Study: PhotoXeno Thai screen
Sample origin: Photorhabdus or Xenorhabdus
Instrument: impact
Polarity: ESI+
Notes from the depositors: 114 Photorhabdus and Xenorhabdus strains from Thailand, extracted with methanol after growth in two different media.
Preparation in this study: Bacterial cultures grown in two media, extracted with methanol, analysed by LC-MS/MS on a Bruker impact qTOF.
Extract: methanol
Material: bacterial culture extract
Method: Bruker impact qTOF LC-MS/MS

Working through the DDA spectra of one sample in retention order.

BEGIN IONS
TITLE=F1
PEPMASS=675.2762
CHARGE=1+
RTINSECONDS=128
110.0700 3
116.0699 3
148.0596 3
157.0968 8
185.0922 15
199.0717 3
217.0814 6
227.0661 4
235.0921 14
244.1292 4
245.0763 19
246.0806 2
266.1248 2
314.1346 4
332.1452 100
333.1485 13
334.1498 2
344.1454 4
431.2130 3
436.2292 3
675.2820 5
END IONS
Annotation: Assigned ions: 185.0922 C8H13N2O3+, 157.0968 C7H13N2O2+. Ion formula C27H43N6O14+; adduct and structure open. Class: Polypeptides. Confidence 0.99.

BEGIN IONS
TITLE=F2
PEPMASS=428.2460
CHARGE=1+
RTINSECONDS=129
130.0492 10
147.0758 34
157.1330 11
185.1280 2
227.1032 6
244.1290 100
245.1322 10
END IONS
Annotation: Peaks explained: 244.1290 C10H18N3O4+, 147.0758 C5H11N2O3+. C19H34N5O6+; most likely C19H33N5O6 as [M+H]+. No structure assigned. Class: Polypeptides. Confidence 1.00.
Ranked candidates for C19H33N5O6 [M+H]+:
  CCC(C)C(NC(=O)C(C)N)C(=O)N1CCCC1C(=O)NC(CCC(N)=O)C(=O)O (in silico) (13%)
  CC(C)CC(NC(=O)C(C)N)C(=O)N1CCCC1C(=O)NC(CCC(N)=O)C(=O)O (in silico) (8%)
  none of these (79%)

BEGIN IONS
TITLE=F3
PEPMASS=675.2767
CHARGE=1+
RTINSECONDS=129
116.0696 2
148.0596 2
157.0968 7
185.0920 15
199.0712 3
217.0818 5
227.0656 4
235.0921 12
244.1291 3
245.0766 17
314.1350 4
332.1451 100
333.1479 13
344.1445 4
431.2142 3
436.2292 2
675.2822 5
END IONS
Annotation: Main product ions: 185.0920 C8H13N2O3+, 157.0968 C7H13N2O2+. C27H43N6O14+; most likely C27H42N6O14 as [M+H]+. No structure assigned. Class: Polypeptides. Confidence 0.99.

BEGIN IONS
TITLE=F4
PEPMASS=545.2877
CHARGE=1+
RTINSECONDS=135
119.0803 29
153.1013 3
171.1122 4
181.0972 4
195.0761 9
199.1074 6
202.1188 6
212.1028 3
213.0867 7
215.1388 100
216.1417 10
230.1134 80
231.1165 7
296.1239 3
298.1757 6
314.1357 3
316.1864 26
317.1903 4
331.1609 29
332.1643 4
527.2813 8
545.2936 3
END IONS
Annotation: Fragment formulas: 230.1134 C9H16N3O4+, 215.1388 C10H19N2O3+, 119.0803 C4H11N2O2+. C23H41N6O9+; most likely C23H40N6O9 as [M+H]+. No structure assigned. Class: Carboxylic acids and derivatives. Confidence 0.99.
Ranked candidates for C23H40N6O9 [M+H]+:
  CC(C)C(NC(=O)C1CCCN1C(=O)C(NC(=O)C(CCC(N)=O)NC(=O)C(N)C(C)O)C(C)O)C(=O)O (in silico) (22%)
  none of these (78%)

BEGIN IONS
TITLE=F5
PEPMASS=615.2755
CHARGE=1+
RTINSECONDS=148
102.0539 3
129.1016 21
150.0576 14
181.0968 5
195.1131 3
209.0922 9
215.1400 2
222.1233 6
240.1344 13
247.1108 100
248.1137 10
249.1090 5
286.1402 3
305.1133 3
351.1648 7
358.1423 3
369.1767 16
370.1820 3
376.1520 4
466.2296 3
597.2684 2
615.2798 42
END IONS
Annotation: Main product ions: 181.0968 C9H13N2O2+, 150.0576 C5H12NO2S+, 129.1016 C6H13N2O+. C26H43N6O9S+; most likely C26H42N6O9S as [M+H]+. No structure assigned. Class: Polypeptides. Confidence 0.94.
Ranked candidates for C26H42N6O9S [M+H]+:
  CSCCC(NC(=O)C1CCCN1C(=O)C(CCC(=O)O)NC(=O)C(CCCCN)NC(=O)C1CCC(=O)N1)C(=O)O (in silico) (23%)
  none of these (77%)

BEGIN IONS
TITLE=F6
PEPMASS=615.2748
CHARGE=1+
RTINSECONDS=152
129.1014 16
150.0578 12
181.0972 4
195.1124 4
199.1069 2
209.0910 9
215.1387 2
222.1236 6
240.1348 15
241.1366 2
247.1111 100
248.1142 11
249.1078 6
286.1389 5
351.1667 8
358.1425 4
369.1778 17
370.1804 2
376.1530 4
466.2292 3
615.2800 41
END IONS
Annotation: C26H43N6O9S+; most likely C26H42N6O9S as [M+H]+. No structure assigned. Class: Polypeptides. Confidence 0.94.
Ranked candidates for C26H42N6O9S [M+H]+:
  CSCCC(NC(=O)C1CCCN1C(=O)C(CCC(=O)O)NC(=O)C(CCCCN)NC(=O)C1CCC(=O)N1)C(=O)O (in silico) (23%)
  none of these (77%)

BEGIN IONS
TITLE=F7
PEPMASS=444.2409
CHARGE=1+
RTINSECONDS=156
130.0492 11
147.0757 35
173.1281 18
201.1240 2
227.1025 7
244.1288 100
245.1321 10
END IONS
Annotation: Fragment formulas: 244.1288 C10H18N3O4+, 227.1025 C10H15N2O4+, 173.1281 C8H17N2O2+, 147.0757 C5H11N2O3+, 130.0492 C5H8NO3+. C19H34N5O7+; most likely C19H33N5O7 as [M+H]+. No structure assigned. Confidence 1.00.
Ranked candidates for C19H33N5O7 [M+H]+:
  CCC(C)C(NC(=O)C(N)CO)C(=O)N1CCCC1C(=O)NC(CCC(N)=O)C(=O)O (in silico) (13%)
  CC(C)CC(NC(=O)C(N)CO)C(=O)N1CCCC1C(=O)NC(CCC(N)=O)C(=O)O (in silico) (6%)
  none of these (81%)

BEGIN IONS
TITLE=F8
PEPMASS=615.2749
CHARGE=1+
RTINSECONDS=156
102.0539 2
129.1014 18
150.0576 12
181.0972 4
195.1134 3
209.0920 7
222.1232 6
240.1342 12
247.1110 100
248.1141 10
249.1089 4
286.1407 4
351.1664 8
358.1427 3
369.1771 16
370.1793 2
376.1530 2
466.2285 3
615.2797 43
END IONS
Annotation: Fragment formulas: 150.0576 C5H12NO2S+, 129.1014 C6H13N2O+. C26H43N6O9S+; most likely C26H42N6O9S as [M+H]+. No structure assigned. Class: Polypeptides. Confidence 0.95.
Ranked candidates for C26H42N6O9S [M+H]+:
  CSCCC(NC(=O)C1CCCN1C(=O)C(CCC(=O)O)NC(=O)C(CCCCN)NC(=O)C1CCC(=O)N1)C(=O)O (in silico) (23%)
  none of these (77%)

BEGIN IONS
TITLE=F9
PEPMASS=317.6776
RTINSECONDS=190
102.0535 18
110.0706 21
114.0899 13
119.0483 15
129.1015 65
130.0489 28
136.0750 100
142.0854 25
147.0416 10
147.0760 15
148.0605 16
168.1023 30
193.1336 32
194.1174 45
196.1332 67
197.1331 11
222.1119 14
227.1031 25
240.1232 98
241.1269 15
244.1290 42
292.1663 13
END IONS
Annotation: Unknown.

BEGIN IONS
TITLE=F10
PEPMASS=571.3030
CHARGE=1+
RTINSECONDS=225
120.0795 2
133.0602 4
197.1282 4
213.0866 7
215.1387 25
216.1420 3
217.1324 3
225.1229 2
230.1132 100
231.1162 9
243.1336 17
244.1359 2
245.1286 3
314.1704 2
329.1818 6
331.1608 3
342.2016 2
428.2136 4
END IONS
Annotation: Main product ions: 230.1132 C9H16N3O4+, 215.1387 C10H19N2O3+, 133.0602 C4H9N2O3+. C25H43N6O9+; most likely C25H42N6O9 as [M+H]+. No structure assigned. Class: Polypeptides. Confidence 0.99.
Ranked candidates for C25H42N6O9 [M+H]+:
  CCC(C)C(NC(=O)C(N)CCC(=O)O)C(=O)NC(C(=O)N1CCCC1C(=O)NC(CC(N)=O)C(=O)O)C(C)C (49%)
  none of these (51%)

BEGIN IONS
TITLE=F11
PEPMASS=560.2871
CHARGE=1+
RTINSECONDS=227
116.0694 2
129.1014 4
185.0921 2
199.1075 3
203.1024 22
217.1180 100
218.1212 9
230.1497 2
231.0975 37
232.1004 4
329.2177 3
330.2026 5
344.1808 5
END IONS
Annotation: Fragment formulas: 344.1808 C15H26N3O6+, 217.1180 C9H17N2O4+, 203.1024 C8H15N2O4+. C24H42N5O10+; most likely C24H41N5O10 as [M+H]+. No structure assigned. Class: Polypeptides. Confidence 0.99.
Ranked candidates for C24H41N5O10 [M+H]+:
  CCC(C)C(NC(=O)C(CCC(=O)O)NC(=O)C(N)C(C)O)C(=O)N1CCCC1C(=O)NC(C(=O)O)C(C)O (in silico) (12%)
  CC(C)CC(NC(=O)C(CCC(=O)O)NC(=O)C(N)C(C)O)C(=O)N1CCCC1C(=O)NC(C(=O)O)C(C)O (in silico) (7%)
  none of these (81%)

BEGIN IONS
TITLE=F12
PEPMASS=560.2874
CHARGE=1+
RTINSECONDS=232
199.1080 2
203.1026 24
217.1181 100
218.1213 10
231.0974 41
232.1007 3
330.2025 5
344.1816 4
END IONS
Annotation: C24H42N5O10+; most likely C24H41N5O10 as [M+H]+. No structure assigned. Class: Polypeptides. Confidence 0.99.
Ranked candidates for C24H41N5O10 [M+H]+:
  CCC(C)C(NC(=O)C(CCC(=O)O)NC(=O)C(N)C(C)O)C(=O)N1CCCC1C(=O)NC(C(=O)O)C(C)O (in silico) (12%)
  CC(C)CC(NC(=O)C(CCC(=O)O)NC(=O)C(N)C(C)O)C(=O)N1CCCC1C(=O)NC(C(=O)O)C(C)O (in silico) (7%)
  none of these (81%)

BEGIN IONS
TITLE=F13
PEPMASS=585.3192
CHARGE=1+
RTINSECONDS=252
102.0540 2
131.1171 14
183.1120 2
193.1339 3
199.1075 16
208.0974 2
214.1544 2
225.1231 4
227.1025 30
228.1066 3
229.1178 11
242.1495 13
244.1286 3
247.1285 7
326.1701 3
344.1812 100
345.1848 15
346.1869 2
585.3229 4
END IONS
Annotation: C26H45N6O9+; most likely C26H44N6O9 as [M+H]+. No structure assigned. Class: Carboxylic acids and derivatives. Confidence 0.93.
Ranked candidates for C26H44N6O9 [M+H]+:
  CC(C)CC(N)C(=O)NC(CCC(N)=O)C(=O)N1CCCC1C(=O)NC(CCC(=O)O)C(=O)NC(C(=O)O)C(C)C (in silico) (11%)
  CCC(C)C(N)C(=O)NC(CCC(N)=O)C(=O)N1CCCC1C(=O)NC(CCC(=O)O)C(=O)NC(C(=O)O)C(C)C (in silico) (7%)
  none of these (82%)

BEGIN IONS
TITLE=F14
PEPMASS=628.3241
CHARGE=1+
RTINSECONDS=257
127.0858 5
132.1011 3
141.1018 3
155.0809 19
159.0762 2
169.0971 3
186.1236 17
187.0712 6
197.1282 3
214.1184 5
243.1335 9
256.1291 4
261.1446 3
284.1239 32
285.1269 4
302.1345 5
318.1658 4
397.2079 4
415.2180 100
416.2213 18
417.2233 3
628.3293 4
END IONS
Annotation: Peaks explained: 186.1236 C8H16N3O2+, 155.0809 C7H11N2O2+. C27H46N7O10+; most likely C27H45N7O10 as [M+H]+. No structure assigned. Confidence 0.99.
Ranked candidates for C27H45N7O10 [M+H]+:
  CCC(C)C(NC(=O)C(CCC(=O)O)NC(=O)CNC(=O)C1CCCN1C(=O)C(NC(=O)C(N)CC(N)=O)C(C)C)C(=O)O (in silico) (8%)
  CC(C)CC(NC(=O)C(CCC(=O)O)NC(=O)CNC(=O)C1CCCN1C(=O)C(NC(=O)C(N)CC(N)=O)C(C)C)C(=O)O (in silico) (3%)
  none of these (89%)

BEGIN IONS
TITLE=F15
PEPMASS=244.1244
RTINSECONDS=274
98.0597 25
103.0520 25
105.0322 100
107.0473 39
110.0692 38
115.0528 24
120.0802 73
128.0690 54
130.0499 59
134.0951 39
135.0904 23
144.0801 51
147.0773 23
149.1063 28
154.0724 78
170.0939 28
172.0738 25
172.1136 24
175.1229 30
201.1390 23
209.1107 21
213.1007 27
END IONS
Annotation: No annotation.

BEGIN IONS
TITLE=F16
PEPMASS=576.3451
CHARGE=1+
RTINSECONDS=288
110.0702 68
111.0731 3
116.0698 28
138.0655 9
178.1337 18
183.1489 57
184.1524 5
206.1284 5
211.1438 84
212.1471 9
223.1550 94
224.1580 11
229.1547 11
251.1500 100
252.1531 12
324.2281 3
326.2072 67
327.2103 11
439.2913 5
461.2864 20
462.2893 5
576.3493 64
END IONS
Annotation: Fragment formulas: 211.1438 C11H19N2O2+, 183.1489 C10H19N2O+, 178.1337 C10H16N3+, 138.0655 C6H8N3O+, 116.0698 C5H10NO2+, 110.0702 C5H8N3+. C28H46N7O6+; most likely C28H45N7O6 as [M+H]+. No structure assigned. Class: Polypeptides. Confidence 1.00.
Ranked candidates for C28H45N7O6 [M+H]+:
  CC(C)CC(NC(=O)C1CCCN1C(=O)C(CC(C)C)NC(=O)C(N)Cc1cnc[nH]1)C(=O)N1CCCC1C(=O)O (13%)
  CCC(C)C(NC(=O)C1CCCN1C(=O)C(NC(=O)C(N)Cc1cnc[nH]1)C(C)CC)C(=O)N1CCCC1C(=O)O (in silico) (4%)
  CCC(C)C(NC(=O)C(N)Cc1cnc[nH]1)C(=O)N1CCCC1C(=O)NC(CC(C)C)C(=O)N1CCCC1C(=O)O (in silico) (3%)
  none of these (80%)

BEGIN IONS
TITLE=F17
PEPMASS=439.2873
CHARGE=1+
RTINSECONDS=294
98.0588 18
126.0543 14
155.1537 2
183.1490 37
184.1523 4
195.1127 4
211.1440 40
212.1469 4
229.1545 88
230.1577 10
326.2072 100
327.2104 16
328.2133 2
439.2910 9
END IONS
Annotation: Fragment formulas: 229.1545 C11H21N2O3+, 211.1440 C11H19N2O2+, 183.1490 C10H19N2O+. C22H39N4O5+; most likely C22H38N4O5 as [M+H]+. No structure assigned. Class: Polypeptides. Confidence 0.99.
Ranked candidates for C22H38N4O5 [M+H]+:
  CC(C)CC(N)C(=O)N1CCCC1C(=O)N1CCCC1C(=O)NC(CC(C)C)C(=O)O (9%)
  CCC(C)C(N)C(=O)N1CCCC1C(=O)N1CCCC1C(=O)NC(CC(C)C)C(=O)O (in silico) (7%)
  CCC(C)C(NC(=O)C1CCCN1C(=O)C1CCCN1C(=O)C(N)CC(C)C)C(=O)O (in silico) (4%)
  CCC(C)C(N)C(=O)N1CCCC1C(=O)N1CCCC1C(=O)NC(C(=O)O)C(C)CC (in silico) (4%)
  none of these (76%)

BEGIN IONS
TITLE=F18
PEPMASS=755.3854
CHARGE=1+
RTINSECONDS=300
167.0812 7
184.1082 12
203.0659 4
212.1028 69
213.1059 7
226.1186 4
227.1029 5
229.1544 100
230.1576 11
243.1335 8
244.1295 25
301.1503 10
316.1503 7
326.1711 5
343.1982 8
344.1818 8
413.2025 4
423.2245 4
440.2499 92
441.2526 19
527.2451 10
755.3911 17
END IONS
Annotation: Assigned ions: 229.1544 C11H21N2O3+, 212.1028 C9H14N3O3+. C33H55N8O12+; most likely C33H54N8O12 as [M+H]+. No structure assigned. Confidence 0.97.

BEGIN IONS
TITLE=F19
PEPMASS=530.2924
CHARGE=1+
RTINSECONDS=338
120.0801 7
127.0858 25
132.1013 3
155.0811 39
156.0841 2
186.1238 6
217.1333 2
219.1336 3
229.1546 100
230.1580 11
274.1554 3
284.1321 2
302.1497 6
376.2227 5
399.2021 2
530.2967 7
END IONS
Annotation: Assigned ions: 302.1497 C16H20N3O3+, 229.1546 C11H21N2O3+, 186.1238 C8H16N3O2+, 155.0811 C7H11N2O2+, 127.0858 C6H11N2O+. C27H40N5O6+; most likely C27H39N5O6 as [M+H]+. No structure assigned. Class: Polypeptides. Confidence 0.98.
Ranked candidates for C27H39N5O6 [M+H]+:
  CCC(C)C(NC(=O)C1CCCN1C(=O)C(Cc1ccccc1)NC(=O)C1CCCN1C(=O)CN)C(=O)O (49%)
  CC(C)CC(NC(=O)C1CCCN1C(=O)C(Cc1ccccc1)NC(=O)C1CCCN1C(=O)CN)C(=O)O (21%)
  none of these (30%)

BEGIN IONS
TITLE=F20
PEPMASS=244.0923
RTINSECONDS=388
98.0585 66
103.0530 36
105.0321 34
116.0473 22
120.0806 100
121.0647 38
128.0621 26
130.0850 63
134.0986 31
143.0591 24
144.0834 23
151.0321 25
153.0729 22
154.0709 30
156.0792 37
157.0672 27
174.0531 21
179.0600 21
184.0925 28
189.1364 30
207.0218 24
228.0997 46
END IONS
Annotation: No annotation.

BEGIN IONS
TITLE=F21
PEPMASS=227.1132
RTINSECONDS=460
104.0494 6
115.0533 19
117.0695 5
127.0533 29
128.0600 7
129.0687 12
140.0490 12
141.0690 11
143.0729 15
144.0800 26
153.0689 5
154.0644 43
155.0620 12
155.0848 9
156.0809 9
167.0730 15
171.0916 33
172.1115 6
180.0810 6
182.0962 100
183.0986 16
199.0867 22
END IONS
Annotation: Not annotated.

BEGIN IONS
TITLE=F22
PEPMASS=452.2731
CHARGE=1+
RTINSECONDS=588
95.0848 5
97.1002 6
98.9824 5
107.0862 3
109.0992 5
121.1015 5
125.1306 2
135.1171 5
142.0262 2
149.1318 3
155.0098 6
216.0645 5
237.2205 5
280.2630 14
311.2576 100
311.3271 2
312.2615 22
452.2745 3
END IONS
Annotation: LPE 16:1, C21H42NO7P, [M+H]+; lysophosphatidylethanolamine by its class-specific fragments.

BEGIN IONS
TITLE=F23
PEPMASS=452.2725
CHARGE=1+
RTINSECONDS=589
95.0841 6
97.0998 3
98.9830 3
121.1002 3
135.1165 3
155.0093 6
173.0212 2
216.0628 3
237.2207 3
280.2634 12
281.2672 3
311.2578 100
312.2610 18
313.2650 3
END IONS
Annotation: Main product ions: 311.2578 C19H35O3+, 280.2634 C18H34NO+. Fragments are those of a lysophosphatidylethanolamine. Mass fits LPE 16:1, C21H42NO7P, as [M+H]+.

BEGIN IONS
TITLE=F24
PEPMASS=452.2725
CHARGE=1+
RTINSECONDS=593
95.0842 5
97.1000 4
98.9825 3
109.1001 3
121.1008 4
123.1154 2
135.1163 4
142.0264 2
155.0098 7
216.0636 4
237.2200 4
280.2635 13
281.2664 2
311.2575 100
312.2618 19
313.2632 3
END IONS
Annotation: lysophosphatidylethanolamine; LPE 16:1; C21H42NO7P; [M+H]+. Double-bond position and branching are not determined.

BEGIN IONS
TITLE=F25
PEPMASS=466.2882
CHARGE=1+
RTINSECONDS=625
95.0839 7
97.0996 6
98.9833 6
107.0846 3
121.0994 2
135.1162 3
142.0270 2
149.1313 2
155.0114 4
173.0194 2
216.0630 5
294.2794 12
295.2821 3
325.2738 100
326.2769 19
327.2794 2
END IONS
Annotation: Main product ions: 325.2738 C20H37O3+, 294.2794 C19H36NO+, 98.9833 H4O4P+, 97.0996 C7H13+, 95.0839 C7H11+. Fragments are those of a lysophosphatidylethanolamine. Mass fits LPE 17:1, C22H44NO7P, as [M+H]+.
